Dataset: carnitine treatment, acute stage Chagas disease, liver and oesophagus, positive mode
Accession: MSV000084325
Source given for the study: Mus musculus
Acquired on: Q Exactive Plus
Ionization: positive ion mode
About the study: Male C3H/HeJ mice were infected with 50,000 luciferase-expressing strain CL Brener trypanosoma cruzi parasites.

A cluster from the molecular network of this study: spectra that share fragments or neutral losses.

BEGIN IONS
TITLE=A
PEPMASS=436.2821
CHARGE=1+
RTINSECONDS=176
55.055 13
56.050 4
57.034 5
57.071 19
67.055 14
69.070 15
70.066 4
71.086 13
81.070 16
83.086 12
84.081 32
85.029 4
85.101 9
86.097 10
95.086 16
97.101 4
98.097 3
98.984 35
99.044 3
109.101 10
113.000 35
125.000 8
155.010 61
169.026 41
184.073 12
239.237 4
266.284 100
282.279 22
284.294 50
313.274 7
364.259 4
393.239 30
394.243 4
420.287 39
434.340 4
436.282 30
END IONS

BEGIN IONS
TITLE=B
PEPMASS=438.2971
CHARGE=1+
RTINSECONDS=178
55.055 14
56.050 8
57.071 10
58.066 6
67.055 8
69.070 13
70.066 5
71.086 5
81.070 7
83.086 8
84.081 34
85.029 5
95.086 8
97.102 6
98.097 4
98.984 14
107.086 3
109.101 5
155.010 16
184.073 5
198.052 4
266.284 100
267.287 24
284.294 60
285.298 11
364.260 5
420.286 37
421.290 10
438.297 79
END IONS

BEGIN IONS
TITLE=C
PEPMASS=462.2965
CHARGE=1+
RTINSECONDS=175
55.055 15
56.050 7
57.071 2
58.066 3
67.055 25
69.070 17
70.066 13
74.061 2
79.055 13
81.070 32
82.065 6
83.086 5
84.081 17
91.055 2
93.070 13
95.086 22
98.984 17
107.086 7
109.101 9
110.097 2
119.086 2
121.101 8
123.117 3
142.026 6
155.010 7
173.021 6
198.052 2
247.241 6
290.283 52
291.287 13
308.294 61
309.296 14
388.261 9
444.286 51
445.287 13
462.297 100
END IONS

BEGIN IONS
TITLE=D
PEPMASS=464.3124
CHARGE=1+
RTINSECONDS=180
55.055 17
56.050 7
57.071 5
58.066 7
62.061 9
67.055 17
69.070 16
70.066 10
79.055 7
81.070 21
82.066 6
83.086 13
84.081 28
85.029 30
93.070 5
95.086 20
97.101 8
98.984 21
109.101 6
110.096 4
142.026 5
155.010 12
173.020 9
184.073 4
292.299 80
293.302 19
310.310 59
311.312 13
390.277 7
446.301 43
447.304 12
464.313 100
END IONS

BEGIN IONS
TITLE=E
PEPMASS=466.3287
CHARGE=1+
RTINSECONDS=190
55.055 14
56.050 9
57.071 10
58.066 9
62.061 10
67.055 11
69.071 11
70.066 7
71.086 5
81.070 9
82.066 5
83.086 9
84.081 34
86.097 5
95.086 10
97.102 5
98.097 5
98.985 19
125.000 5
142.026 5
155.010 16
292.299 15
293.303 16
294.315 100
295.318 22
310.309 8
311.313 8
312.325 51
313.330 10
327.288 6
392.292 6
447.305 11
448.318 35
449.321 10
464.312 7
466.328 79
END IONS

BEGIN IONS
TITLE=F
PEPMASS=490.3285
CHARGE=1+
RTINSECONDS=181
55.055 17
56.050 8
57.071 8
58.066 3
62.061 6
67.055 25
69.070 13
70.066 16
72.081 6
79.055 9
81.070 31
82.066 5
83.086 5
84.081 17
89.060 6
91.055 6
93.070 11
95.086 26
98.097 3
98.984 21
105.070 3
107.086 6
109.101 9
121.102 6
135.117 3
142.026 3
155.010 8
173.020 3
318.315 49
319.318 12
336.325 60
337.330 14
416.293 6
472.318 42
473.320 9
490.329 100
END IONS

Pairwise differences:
E vs B: delta m/z 28.032, +C2H4
D vs B: delta m/z 26.015, +C2H2
B vs A: delta m/z 2.015, +H2
F vs D: delta m/z 26.016, +C2H2
D vs C: delta m/z 2.016, +H2

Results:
E: Likely formula C23H48NO6P ([M+H]+, ion C23H49NO6P+). Likely class: Glycerophospholipids.
B: C21H44NO6P, [M+H]+: LPE O-16:1 or an isomer (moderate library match).
D: The ion is C23H47NO6P+. Likely class: Glycerophospholipids.
A: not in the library; C21H42NO6P as [M+H]+, related to B by -H2. Likely change: two fewer hydrogens (one more ring or double bond).
F: Main product ions: 472.318 C25H47NO5P+, 336.325 C22H42NO+, 318.315 C22H40N+, 95.086 C7H11+, 81.070 C6H9+, 67.055 C5H7+. Likely formula C25H48NO6P ([M+H]+, ion C25H49NO6P+). Estimated probability 0.92.
C: The ion is C23H45NO6P+. Likely class: Glycerophospholipids.
